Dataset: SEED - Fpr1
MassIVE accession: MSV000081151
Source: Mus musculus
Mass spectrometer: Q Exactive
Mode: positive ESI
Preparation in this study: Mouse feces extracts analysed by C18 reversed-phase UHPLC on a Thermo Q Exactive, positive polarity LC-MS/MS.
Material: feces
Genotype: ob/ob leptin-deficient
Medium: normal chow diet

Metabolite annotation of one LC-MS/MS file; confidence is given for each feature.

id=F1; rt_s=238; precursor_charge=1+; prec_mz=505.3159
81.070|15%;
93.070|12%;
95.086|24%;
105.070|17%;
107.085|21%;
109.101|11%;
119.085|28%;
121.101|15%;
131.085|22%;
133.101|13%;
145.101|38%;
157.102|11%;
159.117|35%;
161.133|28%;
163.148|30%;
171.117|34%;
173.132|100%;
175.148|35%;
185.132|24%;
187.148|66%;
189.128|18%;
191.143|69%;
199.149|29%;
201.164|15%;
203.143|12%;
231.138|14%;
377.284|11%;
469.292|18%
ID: C29H45O7+; most likely C29H44O7 as [M+H]+. No structure assigned. (p = 0.95).
Assigned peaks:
  81.070 C6H9+
  93.070 C7H9+
  95.086 C7H11+
  105.070 C8H9+
  107.085 C8H11+
  109.101 C8H13+
  119.085 C9H11+
  121.101 C9H13+
  131.085 C10H11+
  133.101 C10H13+
  145.101 C11H13+
  157.102 C12H13+
  159.117 C12H15+
  161.133 C12H17+
  163.148 C12H19+
  171.117 C13H15+
  173.132 C13H17+
  175.148 C13H19+
  185.132 C14H17+
  187.148 C14H19+
  189.128 C13H17O+
  191.143 C13H19O+
  199.149 C15H19+
  201.164 C15H21+
  203.143 C14H19O+
  231.138 C15H19O2+
  377.284 C27H37O+ loss of C2H8O6

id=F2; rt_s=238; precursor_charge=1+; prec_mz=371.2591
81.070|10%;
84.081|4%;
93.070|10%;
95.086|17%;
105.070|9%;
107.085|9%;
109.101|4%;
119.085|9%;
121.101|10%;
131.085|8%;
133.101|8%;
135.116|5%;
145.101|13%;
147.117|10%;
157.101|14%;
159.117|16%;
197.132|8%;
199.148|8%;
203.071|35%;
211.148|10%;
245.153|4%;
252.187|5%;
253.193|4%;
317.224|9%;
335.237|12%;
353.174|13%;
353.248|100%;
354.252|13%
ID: Level 3: related to the [M+H-H2O]+ ion of Deoxycholic acid, CC(CCC(=O)O)C1CCC2C3CCC4CC(O)CCC4(C)C3CC(O)C12C, with -H4 (-4.0313 Da). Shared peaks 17, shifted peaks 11. Ion formula C24H35O3+. The link is tentative.
Assigned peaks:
  81.070 C6H9+
  93.070 C7H9+
  95.086 C7H11+
  105.070 C8H9+
  107.085 C8H11+
  109.101 C8H13+
  119.085 C9H11+
  121.101 C9H13+
  131.085 C10H11+
  133.101 C10H13+
  135.116 C10H15+
  145.101 C11H13+
  147.117 C11H15+
  157.101 C12H13+
  159.117 C12H15+
  197.132 C15H17+ loss of C9H18O3
  199.148 C15H19+ loss of C9H16O3
  211.148 C16H19+ loss of C8H16O3
  335.237 C24H31O+ loss of 2 H2O
  353.248 C24H33O2+ loss of H2O

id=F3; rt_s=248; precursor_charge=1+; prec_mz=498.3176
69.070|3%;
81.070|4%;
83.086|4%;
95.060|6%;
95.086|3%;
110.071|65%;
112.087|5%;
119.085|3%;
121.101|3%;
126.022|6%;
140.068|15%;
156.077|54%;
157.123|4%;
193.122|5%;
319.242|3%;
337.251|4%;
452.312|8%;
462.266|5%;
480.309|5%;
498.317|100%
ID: Ion C25H44N3O7+; neutral C25H43N3O7, RDBE 6; structure open.
Assigned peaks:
  69.070 C5H9+
  81.070 C6H9+
  83.086 C6H11+
  95.060 C5H7N2+
  95.086 C7H11+
  110.071 C5H8N3+
  112.087 C5H10N3+
  119.085 C9H11+
  121.101 C9H13+
  156.077 C6H10N3O2+
  157.123 C9H17O2+
  193.122 C12H17O2+
  319.242 C24H31+ loss of CH13N3O7
  452.312 C24H42N3O5+ loss of CH2O2
  480.309 C25H42N3O6+ loss of H2O
  498.317 C25H44N3O7+ precursor

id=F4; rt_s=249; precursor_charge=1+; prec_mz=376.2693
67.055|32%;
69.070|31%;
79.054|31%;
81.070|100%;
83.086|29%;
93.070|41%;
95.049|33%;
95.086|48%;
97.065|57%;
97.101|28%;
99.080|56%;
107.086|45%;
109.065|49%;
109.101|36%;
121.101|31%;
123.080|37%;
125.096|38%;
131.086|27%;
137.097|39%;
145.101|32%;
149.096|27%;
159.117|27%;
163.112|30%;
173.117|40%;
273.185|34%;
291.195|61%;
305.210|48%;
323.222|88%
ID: C19H38NO6+; most likely C19H34O6 as [M+NH4]+. No structure assigned. (p = 0.97).
Assigned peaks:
  67.055 C5H7+
  69.070 C5H9+
  79.054 C6H7+
  81.070 C6H9+
  83.086 C6H11+
  93.070 C7H9+
  95.049 C6H7O+
  95.086 C7H11+
  97.065 C6H9O+
  97.101 C7H13+
  99.080 C6H11O+
  107.086 C8H11+
  109.065 C7H9O+
  109.101 C8H13+
  121.101 C9H13+
  123.080 C8H11O+
  125.096 C8H13O+
  131.086 C10H11+
  137.097 C9H13O+
  145.101 C11H13+
  149.096 C10H13O+
  159.117 C12H15+
  163.112 C11H15O+
  173.117 C9H17O3+
  273.185 C18H25O2+ loss of CH13NO4
  291.195 C18H27O3+ loss of CH11NO3
  305.210 C19H29O3+ loss of H9NO3
  323.222 C19H31O4+ loss of 2 H2O + NH3

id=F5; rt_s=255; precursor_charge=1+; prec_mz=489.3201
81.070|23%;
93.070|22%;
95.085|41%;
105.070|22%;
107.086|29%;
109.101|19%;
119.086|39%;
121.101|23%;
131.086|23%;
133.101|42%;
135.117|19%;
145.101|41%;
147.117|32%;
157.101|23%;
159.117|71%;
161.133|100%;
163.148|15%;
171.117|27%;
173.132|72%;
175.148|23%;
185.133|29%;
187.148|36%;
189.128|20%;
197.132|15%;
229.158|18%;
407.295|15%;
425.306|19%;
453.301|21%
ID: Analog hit: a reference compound | CC1CCC2(C(=O)O)CCC3(C)C(=CCC4C5(C)C(O)C(O)C(O)C(C)(C)C5CCC43C)C2C1(C)O | [M+H]+ | delta -16.0313 | -CH4. 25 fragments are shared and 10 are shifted. So [M+H]+ of C29H44O6. Treat the relationship as a lead only.
Assigned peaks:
  93.070 C7H9+
  95.085 C7H11+
  105.070 C8H9+
  107.086 C8H11+
  119.086 C9H11+
  121.101 C9H13+
  131.086 C10H11+
  133.101 C10H13+
  135.117 C10H15+
  145.101 C11H13+
  147.117 C11H15+
  157.101 C12H13+
  159.117 C12H15+
  161.133 C12H17+
  163.148 C12H19+
  171.117 C13H15+
  173.132 C13H17+
  175.148 C13H19+
  185.133 C14H17+
  187.148 C14H19+
  189.128 C13H17O+
  197.132 C15H17+
  229.158 C16H21O+
  407.295 C28H39O2+ loss of CH6O4
  425.306 C28H41O3+ loss of CH2O2 + H2O
  453.301 C29H41O4+ loss of 2 H2O

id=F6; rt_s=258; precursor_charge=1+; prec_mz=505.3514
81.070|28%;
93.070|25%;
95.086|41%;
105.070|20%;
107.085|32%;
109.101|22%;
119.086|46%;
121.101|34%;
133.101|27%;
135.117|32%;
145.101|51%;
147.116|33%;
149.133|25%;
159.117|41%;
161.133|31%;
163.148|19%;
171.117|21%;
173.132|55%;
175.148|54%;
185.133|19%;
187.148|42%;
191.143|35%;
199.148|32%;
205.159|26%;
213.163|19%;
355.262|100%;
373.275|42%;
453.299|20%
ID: C30H49O6+; most likely C30H48O6 as [M+H]+. No structure assigned. (p = 0.70).
Assigned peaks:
  81.070 C6H9+
  93.070 C7H9+
  95.086 C7H11+
  105.070 C8H9+
  107.085 C8H11+
  109.101 C8H13+
  119.086 C9H11+
  121.101 C9H13+
  133.101 C10H13+
  135.117 C10H15+
  145.101 C11H13+
  147.116 C11H15+
  149.133 C11H17+
  159.117 C12H15+
  161.133 C12H17+
  163.148 C12H19+
  171.117 C13H15+
  173.132 C13H17+
  175.148 C13H19+
  185.133 C14H17+
  187.148 C14H19+
  191.143 C13H19O+
  199.148 C15H19+
  205.159 C14H21O+
  213.163 C16H21+
  355.262 C24H35O2+ loss of C6H14O4
  373.275 C24H37O3+ loss of C6H12O3
  453.299 C29H41O4+ loss of CH8O2

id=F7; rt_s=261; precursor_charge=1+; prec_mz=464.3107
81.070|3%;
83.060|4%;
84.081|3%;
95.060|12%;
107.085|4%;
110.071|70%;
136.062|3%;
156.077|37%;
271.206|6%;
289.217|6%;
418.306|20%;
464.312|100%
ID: The ion is C25H42N3O5+. Likely class: Carboxylic acids and derivatives. (p = 0.98).
Assigned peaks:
  81.070 C6H9+
  83.060 C4H7N2+
  84.081 C5H10N+
  95.060 C5H7N2+
  107.085 C8H11+
  110.071 C5H8N3+
  156.077 C6H10N3O2+
  271.206 C19H27O+ loss of C6H15N3O4
  289.217 C19H29O2+ loss of C6H13N3O3
  418.306 C24H40N3O3+ loss of CH2O2
  464.312 C25H42N3O5+ precursor

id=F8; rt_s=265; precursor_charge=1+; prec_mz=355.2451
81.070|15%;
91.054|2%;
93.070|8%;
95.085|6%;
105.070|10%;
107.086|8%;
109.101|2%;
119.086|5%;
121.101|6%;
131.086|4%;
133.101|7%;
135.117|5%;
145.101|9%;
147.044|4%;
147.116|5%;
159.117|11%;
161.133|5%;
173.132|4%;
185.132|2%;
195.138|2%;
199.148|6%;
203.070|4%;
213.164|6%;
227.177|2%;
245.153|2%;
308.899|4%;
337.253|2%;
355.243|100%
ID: C20H34O5, [M+H]+: CC1CCC2(CO)C(C(=O)O)=CCCC2C1(C)CCC(CO)CCO or an isomer (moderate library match).
Assigned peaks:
  81.070 C6H9+
  91.054 C7H7+
  93.070 C7H9+
  95.085 C7H11+
  105.070 C8H9+
  107.086 C8H11+
  109.101 C8H13+
  119.086 C9H11+
  121.101 C9H13+
  131.086 C10H11+
  133.101 C10H13+
  135.117 C10H15+
  145.101 C11H13+
  147.116 C11H15+
  159.117 C12H15+ loss of C8H20O5
  161.133 C12H17+ loss of C8H18O5
  173.132 C13H17+ loss of C7H18O5
  185.132 C14H17+ loss of C6H18O5

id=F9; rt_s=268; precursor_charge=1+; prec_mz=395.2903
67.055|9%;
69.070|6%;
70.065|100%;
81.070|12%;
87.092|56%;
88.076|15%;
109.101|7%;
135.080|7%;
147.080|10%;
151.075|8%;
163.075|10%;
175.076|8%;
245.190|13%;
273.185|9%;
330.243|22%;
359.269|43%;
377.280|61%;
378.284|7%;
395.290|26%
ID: C22H39N2O4+; most likely C22H38N2O4 as [M+H]+. No structure assigned. (p = 0.84).
Assigned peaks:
  67.055 C5H7+
  69.070 C5H9+
  70.065 C4H8N+
  81.070 C6H9+
  87.092 C4H11N2+
  88.076 C4H10NO+
  109.101 C8H13+
  135.080 C9H11O+
  147.080 C10H11O+
  151.075 C9H11O2+
  163.075 C10H11O2+
  175.076 C11H11O2+
  245.190 C17H25O+ loss of C5H14N2O3
  330.243 C21H32NO2+ loss of CH7NO2
  359.269 C22H35N2O2+ loss of 2 H2O
  377.280 C22H37N2O3+ loss of H2O
  395.290 C22H39N2O4+ precursor

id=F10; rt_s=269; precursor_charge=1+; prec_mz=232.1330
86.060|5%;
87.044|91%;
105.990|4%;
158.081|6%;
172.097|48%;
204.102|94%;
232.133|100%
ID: The ion is C14H18NO2+. (p = 0.99).
Assigned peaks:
  86.060 C4H8NO+ loss of C10H10O
  87.044 C4H7O2+ loss of C10H11N
  204.102 C12H14NO2+ loss of C2H4
  232.133 C14H18NO2+ precursor

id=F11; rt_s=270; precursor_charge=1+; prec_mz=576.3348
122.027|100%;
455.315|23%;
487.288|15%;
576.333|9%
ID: No annotation.

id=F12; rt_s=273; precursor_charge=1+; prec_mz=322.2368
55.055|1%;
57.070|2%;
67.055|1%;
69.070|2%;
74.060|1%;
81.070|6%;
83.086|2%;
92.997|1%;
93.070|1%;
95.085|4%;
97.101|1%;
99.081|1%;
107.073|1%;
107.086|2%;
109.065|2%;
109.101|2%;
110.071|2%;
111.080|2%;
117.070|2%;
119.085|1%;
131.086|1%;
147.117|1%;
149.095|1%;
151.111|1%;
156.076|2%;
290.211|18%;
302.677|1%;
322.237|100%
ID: The ion is C19H32NO3+. (p = 0.97).
Assigned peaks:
  55.055 C4H7+
  57.070 C4H9+
  67.055 C5H7+
  69.070 C5H9+
  74.060 C3H8NO+
  81.070 C6H9+
  83.086 C6H11+
  93.070 C7H9+
  95.085 C7H11+
  97.101 C7H13+
  99.081 C6H11O+
  107.086 C8H11+
  109.065 C7H9O+
  109.101 C8H13+
  111.080 C7H11O+
  117.070 C9H9+
  119.085 C9H11+
  131.086 C10H11+ loss of C9H21NO3
  147.117 C11H15+ loss of C8H17NO3
  149.095 C10H13O+ loss of C9H19NO2
  151.111 C10H15O+ loss of C9H17NO2
  290.211 C18H28NO2+ loss of CH4O
  322.237 C19H32NO3+ precursor

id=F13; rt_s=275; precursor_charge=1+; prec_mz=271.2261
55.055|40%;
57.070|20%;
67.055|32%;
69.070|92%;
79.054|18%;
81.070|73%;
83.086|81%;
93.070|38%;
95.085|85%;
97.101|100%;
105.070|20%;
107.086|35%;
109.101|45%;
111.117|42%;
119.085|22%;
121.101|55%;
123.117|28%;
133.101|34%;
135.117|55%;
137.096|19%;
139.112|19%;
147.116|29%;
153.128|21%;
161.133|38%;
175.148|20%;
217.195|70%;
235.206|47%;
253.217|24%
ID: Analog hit: Nephrosteranic acid | CCCCCCCCCCCC1OC(=O)C(C)C1C(=O)O | [M+H]+ | delta -27.9949 | -CO. 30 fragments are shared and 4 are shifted. So [M+H]+ of C16H30O3. Treat the relationship as a lead only.
Assigned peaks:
  55.055 C4H7+
  57.070 C4H9+
  67.055 C5H7+
  69.070 C5H9+
  79.054 C6H7+ loss of C10H24O3
  81.070 C6H9+ loss of C10H22O3
  83.086 C6H11+ loss of C10H20O3
  93.070 C7H9+ loss of C9H22O3
  95.085 C7H11+ loss of C9H20O3
  97.101 C7H13+ loss of C9H18O3
  105.070 C8H9+ loss of C8H22O3
  107.086 C8H11+ loss of C8H20O3
  109.101 C8H13+ loss of C8H18O3
  119.085 C9H11+ loss of C7H20O3
  121.101 C9H13+ loss of C7H18O3
  123.117 C9H15+ loss of C7H16O3
  133.101 C10H13+ loss of C6H18O3
  135.117 C10H15+ loss of C6H16O3
  137.096 C9H13O+ loss of C7H18O2
  147.116 C11H15+ loss of C5H16O3
  175.148 C13H19+ loss of C3H12O3
  217.195 C16H25+ loss of 3 H2O
  235.206 C16H27O+ loss of 2 H2O
  253.217 C16H29O2+ loss of H2O

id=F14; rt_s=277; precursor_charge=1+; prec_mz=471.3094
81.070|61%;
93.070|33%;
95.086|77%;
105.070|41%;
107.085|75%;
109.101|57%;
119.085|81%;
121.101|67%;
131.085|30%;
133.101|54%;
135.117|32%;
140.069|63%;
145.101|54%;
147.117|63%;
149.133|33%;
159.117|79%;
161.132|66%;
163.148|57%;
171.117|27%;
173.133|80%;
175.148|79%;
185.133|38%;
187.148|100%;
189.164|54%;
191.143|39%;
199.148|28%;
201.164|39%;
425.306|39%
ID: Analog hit: Arjungenin | CC1(C)CCC2(C(=O)O)CCC3(C)C(=CCC4C5(C)CC(O)C(O)C(C)(CO)C5CCC43C)C2C1O | [M+H-H2O]+ | delta -16.0313 | -CH4. 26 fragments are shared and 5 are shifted. Ion formula C29H43O5+. The link is tentative.
Assigned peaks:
  93.070 C7H9+
  95.086 C7H11+
  105.070 C8H9+
  107.085 C8H11+
  109.101 C8H13+
  119.085 C9H11+
  121.101 C9H13+
  131.085 C10H11+
  133.101 C10H13+
  135.117 C10H15+
  145.101 C11H13+
  147.117 C11H15+
  159.117 C12H15+
  161.132 C12H17+
  163.148 C12H19+
  171.117 C13H15+
  173.133 C13H17+
  175.148 C13H19+
  185.133 C14H17+
  187.148 C14H19+
  189.164 C14H21+
  191.143 C13H19O+
  199.148 C15H19+
  201.164 C15H21+
  425.306 C28H41O3+ loss of CH2O2

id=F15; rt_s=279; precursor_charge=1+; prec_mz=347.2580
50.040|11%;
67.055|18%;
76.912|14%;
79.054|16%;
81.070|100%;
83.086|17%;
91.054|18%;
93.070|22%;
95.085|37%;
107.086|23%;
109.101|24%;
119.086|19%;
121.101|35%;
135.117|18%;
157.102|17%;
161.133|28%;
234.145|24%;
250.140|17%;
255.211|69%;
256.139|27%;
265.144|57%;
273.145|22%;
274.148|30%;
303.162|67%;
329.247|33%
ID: The ion is C22H35O3+. (p = 1.00).
Possible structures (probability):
  misoprostol, CCCCC(C)(O)CC=CC1C(O)CC(=O)C1CCCCCCC(=O)OC as [M+H-2H2O]+: 0.07
  CC(C(=O)O)C1C(O)CC2C3CCC4CC=CCC4(C)C3CCC21C as [M+H]+: 0.05
  CC(O)C1CCC2C3CCC4CC(C(=O)O)=CCC4(C)C3CCC12C as [M+H]+: 0.05
  something else: 0.83
Assigned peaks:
  67.055 C5H7+
  79.054 C6H7+
  81.070 C6H9+
  83.086 C6H11+
  91.054 C7H7+
  93.070 C7H9+
  95.085 C7H11+
  107.086 C8H11+
  109.101 C8H13+
  119.086 C9H11+
  121.101 C9H13+
  135.117 C10H15+
  157.102 C12H13+ loss of C10H22O3
  161.133 C12H17+ loss of C10H18O3
  255.211 C19H27+ loss of C3H8O3
  329.247 C22H33O2+ loss of H2O

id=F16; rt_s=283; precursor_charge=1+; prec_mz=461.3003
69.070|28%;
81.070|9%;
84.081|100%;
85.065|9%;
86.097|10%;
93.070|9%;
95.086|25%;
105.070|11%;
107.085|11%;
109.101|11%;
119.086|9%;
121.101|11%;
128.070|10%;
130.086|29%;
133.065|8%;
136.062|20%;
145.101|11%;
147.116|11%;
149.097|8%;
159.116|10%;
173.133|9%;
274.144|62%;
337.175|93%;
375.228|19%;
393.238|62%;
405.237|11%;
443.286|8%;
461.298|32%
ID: The ion is C26H41N2O5+. (p = 0.98).
Assigned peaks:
  69.070 C5H9+
  81.070 C6H9+
  84.081 C5H10N+
  85.065 C5H9O+
  86.097 C5H12N+
  93.070 C7H9+
  95.086 C7H11+
  105.070 C8H9+
  107.085 C8H11+
  109.101 C8H13+
  119.086 C9H11+
  121.101 C9H13+
  128.070 C6H10NO2+
  130.086 C6H12NO2+
  133.065 C9H9O+
  145.101 C11H13+
  147.116 C11H15+
  149.097 C10H13O+
  159.116 C12H15+
  173.133 C13H17+
  274.144 C16H20NO3+ loss of C10H21NO2
  337.175 C17H25N2O5+ loss of C9H16
  375.228 C21H31N2O4+ loss of C5H10O
  393.238 C21H33N2O5+ loss of C5H8
  405.237 C22H33N2O5+ loss of C4H8
  461.298 C26H41N2O5+ precursor

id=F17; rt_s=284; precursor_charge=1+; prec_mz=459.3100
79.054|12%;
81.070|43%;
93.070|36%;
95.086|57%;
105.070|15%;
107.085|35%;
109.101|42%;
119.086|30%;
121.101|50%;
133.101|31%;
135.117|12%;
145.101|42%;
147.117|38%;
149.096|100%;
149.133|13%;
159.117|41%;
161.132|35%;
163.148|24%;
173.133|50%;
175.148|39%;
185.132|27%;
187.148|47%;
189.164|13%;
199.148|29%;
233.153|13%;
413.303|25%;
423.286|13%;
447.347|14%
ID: The ion is C28H43O5+. (p = 1.00).
Assigned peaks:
  79.054 C6H7+
  81.070 C6H9+
  93.070 C7H9+
  95.086 C7H11+
  105.070 C8H9+
  107.085 C8H11+
  109.101 C8H13+
  119.086 C9H11+
  121.101 C9H13+
  133.101 C10H13+
  135.117 C10H15+
  145.101 C11H13+
  147.117 C11H15+
  149.096 C10H13O+
  149.133 C11H17+
  159.117 C12H15+
  161.132 C12H17+
  163.148 C12H19+
  173.133 C13H17+
  175.148 C13H19+
  185.132 C14H17+
  187.148 C14H19+
  189.164 C14H21+
  199.148 C15H19+
  233.153 C15H21O2+
  413.303 C27H41O3+ loss of CH2O2

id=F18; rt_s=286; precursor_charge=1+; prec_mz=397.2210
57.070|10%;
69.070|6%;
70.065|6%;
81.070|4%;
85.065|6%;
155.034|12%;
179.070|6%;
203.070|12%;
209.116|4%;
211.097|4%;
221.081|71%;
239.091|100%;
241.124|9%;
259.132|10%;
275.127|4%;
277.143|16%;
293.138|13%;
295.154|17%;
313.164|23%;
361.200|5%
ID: C21H33O7+; most likely C21H32O7 as [M+H]+. No structure assigned. (p = 0.91).
Assigned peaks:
  57.070 C4H9+
  69.070 C5H9+
  81.070 C6H9+
  85.065 C5H9O+
  155.034 C7H7O4+
  179.070 C10H11O3+
  203.070 C12H11O3+ loss of C9H22O4
  211.097 C11H15O4+ loss of C10H18O3
  221.081 C12H13O4+ loss of C9H20O3
  239.091 C12H15O5+ loss of C9H18O2
  277.143 C16H21O4+ loss of C5H12O3
  293.138 C16H21O5+ loss of C5H12O2
  295.154 C16H23O5+ loss of C5H10O2
  313.164 C16H25O6+ loss of C5H8O
  361.200 C21H29O5+ loss of 2 H2O

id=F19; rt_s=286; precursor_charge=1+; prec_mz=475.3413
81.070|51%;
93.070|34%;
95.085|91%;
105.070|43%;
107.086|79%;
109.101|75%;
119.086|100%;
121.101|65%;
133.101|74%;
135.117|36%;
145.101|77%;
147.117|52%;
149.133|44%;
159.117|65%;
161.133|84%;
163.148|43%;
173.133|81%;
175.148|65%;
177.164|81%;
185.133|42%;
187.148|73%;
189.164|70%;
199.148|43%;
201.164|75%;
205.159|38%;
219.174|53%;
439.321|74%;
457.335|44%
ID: The ion is C29H47O5+. (p = 0.99).
Assigned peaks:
  81.070 C6H9+
  93.070 C7H9+
  95.085 C7H11+
  105.070 C8H9+
  107.086 C8H11+
  109.101 C8H13+
  119.086 C9H11+
  121.101 C9H13+
  133.101 C10H13+
  135.117 C10H15+
  145.101 C11H13+
  147.117 C11H15+
  149.133 C11H17+
  159.117 C12H15+
  161.133 C12H17+
  163.148 C12H19+
  173.133 C13H17+
  175.148 C13H19+
  177.164 C13H21+
  185.133 C14H17+
  187.148 C14H19+
  189.164 C14H21+
  199.148 C15H19+
  201.164 C15H21+
  205.159 C14H21O+
  219.174 C15H23O+
  439.321 C29H43O3+ loss of 2 H2O

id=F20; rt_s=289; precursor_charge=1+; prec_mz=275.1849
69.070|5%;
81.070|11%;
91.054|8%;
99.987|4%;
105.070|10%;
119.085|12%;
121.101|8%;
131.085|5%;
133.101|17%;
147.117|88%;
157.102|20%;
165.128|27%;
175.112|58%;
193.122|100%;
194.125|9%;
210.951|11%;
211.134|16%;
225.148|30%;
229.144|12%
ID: C14H27O5+; most likely C14H26O5 as [M+H]+. No structure assigned. Likely class: Fatty Acyls. (p = 0.98).
Possible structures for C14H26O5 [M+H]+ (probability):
  dimethyl 3-hydroxydodecanedioate, COC(=O)CCCCCCCCC(O)CC(=O)OC: 0.18
  something else: 0.82
Assigned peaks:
  69.070 C5H9+
  81.070 C6H9+ loss of C8H18O5
  91.054 C7H7+ loss of C7H20O5
  105.070 C8H9+ loss of C6H18O5
  119.085 C9H11+ loss of C5H16O5
  121.101 C9H13+ loss of C5H14O5
  131.085 C10H11+ loss of C4H16O5
  133.101 C10H13+ loss of C4H14O5
  147.117 C11H15+ loss of C3H12O5
  157.102 C12H13+ loss of C2H14O5
  165.128 C11H17O+ loss of C3H10O4
  175.112 C12H15O+ loss of C2H12O4
  193.122 C12H17O2+ loss of C2H10O3
  211.134 C12H19O3+ loss of C2H8O2
  225.148 C13H21O3+ loss of CH6O2
  229.144 C12H21O4+ loss of C2H6O

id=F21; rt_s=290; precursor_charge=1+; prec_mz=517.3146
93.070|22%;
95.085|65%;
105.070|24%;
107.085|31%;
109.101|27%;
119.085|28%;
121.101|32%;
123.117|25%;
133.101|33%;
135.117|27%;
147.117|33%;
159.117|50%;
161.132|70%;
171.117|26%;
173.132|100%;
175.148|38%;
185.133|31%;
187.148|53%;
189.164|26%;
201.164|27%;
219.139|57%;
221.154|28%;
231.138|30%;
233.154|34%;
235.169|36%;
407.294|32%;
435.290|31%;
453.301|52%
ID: C30H45O7+; most likely C30H44O7 as [M+H]+. No structure assigned. (p = 0.96).
Assigned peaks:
  93.070 C7H9+
  95.085 C7H11+
  105.070 C8H9+
  107.085 C8H11+
  109.101 C8H13+
  119.085 C9H11+
  121.101 C9H13+
  123.117 C9H15+
  133.101 C10H13+
  135.117 C10H15+
  147.117 C11H15+
  159.117 C12H15+
  161.132 C12H17+
  171.117 C13H15+
  173.132 C13H17+
  175.148 C13H19+
  185.133 C14H17+
  187.148 C14H19+
  189.164 C14H21+
  201.164 C15H21+
  219.139 C14H19O2+
  221.154 C14H21O2+
  231.138 C15H19O2+
  233.154 C15H21O2+
  235.169 C15H23O2+
  407.294 C28H39O2+ loss of C2H6O5
  435.290 C29H39O3+ loss of CH6O4
  453.301 C29H41O4+ loss of CH2O2 + H2O

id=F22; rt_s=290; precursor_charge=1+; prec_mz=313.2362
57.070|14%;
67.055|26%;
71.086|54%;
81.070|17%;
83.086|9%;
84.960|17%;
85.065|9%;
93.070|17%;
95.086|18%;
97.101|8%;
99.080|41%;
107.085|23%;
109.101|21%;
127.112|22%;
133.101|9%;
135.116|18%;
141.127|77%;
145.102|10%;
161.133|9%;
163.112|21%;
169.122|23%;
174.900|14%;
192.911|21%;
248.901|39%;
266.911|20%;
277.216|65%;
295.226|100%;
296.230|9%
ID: Tentative composition C18H33O4+. (p = 0.72).
Possible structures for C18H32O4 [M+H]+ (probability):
  CCCCCC(=O)CCCC(=O)CCCCCCCC(=O)O (in silico): 0.09
  something else: 0.91
Assigned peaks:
  57.070 C4H9+
  67.055 C5H7+
  71.086 C5H11+
  81.070 C6H9+
  83.086 C6H11+
  85.065 C5H9O+
  93.070 C7H9+
  95.086 C7H11+
  97.101 C7H13+
  99.080 C6H11O+
  107.085 C8H11+
  109.101 C8H13+
  127.112 C8H15O+ loss of C10H18O3
  133.101 C10H13+ loss of C8H20O4
  135.116 C10H15+ loss of C8H18O4
  141.127 C9H17O+ loss of C9H16O3
  145.102 C11H13+ loss of C7H20O4
  161.133 C12H17+ loss of C6H16O4
  163.112 C11H15O+ loss of C7H18O3
  169.122 C10H17O2+ loss of C8H16O2
  277.216 C18H29O2+ loss of 2 H2O
  295.226 C18H31O3+ loss of H2O
